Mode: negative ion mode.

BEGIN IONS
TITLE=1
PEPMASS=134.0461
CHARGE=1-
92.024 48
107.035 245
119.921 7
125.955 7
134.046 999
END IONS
Ion formula C4H8NO4-; adduct and structure open. Eluted at 760 s. Collision energy 30.
Peaks: 134.046 precursor; 107.035 C3H7O4- (loss of HCN)

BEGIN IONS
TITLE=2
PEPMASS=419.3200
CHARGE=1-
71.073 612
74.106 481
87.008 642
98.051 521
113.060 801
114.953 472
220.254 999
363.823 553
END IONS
Not annotated. Eluted at 745 s. Collision energy 30.

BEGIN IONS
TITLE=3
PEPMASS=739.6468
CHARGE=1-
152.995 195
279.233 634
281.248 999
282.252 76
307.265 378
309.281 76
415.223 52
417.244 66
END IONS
The ion is best explained as C45H87O7-. Eluted at 549 s. Collision energy 30.
Peaks: 307.265 C20H35O2-; 281.248 C18H33O2-; 279.233 C18H31O2-

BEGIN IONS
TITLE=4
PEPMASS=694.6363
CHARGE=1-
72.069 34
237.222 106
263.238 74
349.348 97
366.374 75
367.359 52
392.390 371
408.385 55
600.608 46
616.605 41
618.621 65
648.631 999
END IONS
Ion formula C43H84NO5-; adduct and structure open. Likely class: Sphingolipids. Eluted at 487 s. Collision energy 30.
Peaks: 648.631 C42H82NO3- (loss of CH2O2); 618.621 C41H80NO2- (loss of C2H4O3); 616.605 C41H78NO2- (loss of C2H6O3); 600.608 C41H78NO- (loss of C2H6O4); 408.385 C26H50NO2-; 392.390 C26H50NO-; 367.359 C24H47O2-; 366.374 C24H48NO-; 349.348 C24H45O-; 263.238 C18H31O-; 237.222 C16H29O-

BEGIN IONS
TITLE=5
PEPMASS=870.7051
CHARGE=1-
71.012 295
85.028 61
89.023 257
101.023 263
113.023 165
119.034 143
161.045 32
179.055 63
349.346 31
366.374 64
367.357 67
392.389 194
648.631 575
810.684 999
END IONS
Lipid HexCer 42:1;O2 (C48H93NO8, [M+CH3COO]-); chains and positions are not fixed. Eluted at 450 s. Collision energy 30.
Peaks: 810.684 C48H92NO8- (loss of C2H4O2); 648.631 C42H82NO3-; 392.389 C26H50NO-; 367.357 C24H47O2-; 366.374 C24H48NO-; 179.055 C6H11O6-; 113.023 C5H5O3-

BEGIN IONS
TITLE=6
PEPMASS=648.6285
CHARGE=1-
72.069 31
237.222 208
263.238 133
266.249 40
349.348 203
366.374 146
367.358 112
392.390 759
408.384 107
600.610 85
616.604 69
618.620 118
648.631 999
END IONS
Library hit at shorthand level: Cer 42:1;O2 | C42H83NO3 | [M-H]-. (ceramide) Co-elutes with scan 4, which gives this ion as a fragment: possibly formed in the source. Eluted at 487 s. Collision energy 30.
Peaks: 648.631 precursor; 408.384 C26H50NO2-; 392.390 C26H50NO-; 367.358 C24H47O2-; 366.374 C24H48NO-; 349.348 C24H45O-; 266.249 C17H32NO-; 263.238 C18H31O-; 237.222 C16H29O-

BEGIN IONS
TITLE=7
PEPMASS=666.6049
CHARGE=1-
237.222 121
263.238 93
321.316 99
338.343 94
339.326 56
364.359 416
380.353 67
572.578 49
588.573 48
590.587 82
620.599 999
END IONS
Ion formula C41H80NO5-; adduct and structure open. Likely class: Sphingolipids. Eluted at 449 s. Collision energy 30.
Peaks: 620.599 C40H78NO3- (loss of CH2O2); 590.587 C39H76NO2- (loss of C2H4O3); 588.573 C39H74NO2- (loss of C2H6O3); 572.578 C39H74NO- (loss of C2H6O4); 380.353 C24H46NO2-; 364.359 C24H46NO-; 339.326 C22H43O2-; 338.343 C22H44NO-; 321.316 C22H41O-; 263.238 C18H31O-; 237.222 C16H29O-

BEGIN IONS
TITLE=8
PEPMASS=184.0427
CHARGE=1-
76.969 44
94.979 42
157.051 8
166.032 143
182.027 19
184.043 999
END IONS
Not annotated. Eluted at 587 s. Collision energy 30.

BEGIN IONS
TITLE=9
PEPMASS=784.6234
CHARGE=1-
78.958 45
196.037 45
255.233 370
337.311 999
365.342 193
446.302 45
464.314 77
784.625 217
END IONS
Likely formula C45H88NO7P ([M-H]-, ion C45H87NO7P-). Likely class: Glycerophospholipids. Eluted at 461 s. Collision energy 30.
Peaks: 784.625 precursor; 464.314 C23H47NO6P-; 365.342 C24H45O2-; 337.311 C22H41O2-; 255.233 C16H31O2-; 196.037 C5H11NO5P-

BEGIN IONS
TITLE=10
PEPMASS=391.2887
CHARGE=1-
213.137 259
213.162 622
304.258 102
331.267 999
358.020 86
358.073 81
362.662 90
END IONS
No annotation. Eluted at 691 s. Collision energy 30.

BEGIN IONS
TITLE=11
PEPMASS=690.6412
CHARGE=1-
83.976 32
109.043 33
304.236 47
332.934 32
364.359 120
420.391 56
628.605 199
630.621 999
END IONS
Tentative composition C44H84NO4-. Eluted at 452 s. Collision energy 30.
Peaks: 630.621 C42H80NO2- (loss of C2H4O2); 628.605 C42H78NO2- (loss of C2H6O2); 364.359 C24H46NO-

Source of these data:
Species: Homo sapiens
MS platform: Thermo Q Exactive HF hybrid Orbitrap
Time: 12 days
Treatment: fatty acid supplementation
Method: reversed phase C18, negative mode
Mass range: lowmz
Genotype: HADHA mutant
Material: iPSC-derived cardiomyocytes
Dataset: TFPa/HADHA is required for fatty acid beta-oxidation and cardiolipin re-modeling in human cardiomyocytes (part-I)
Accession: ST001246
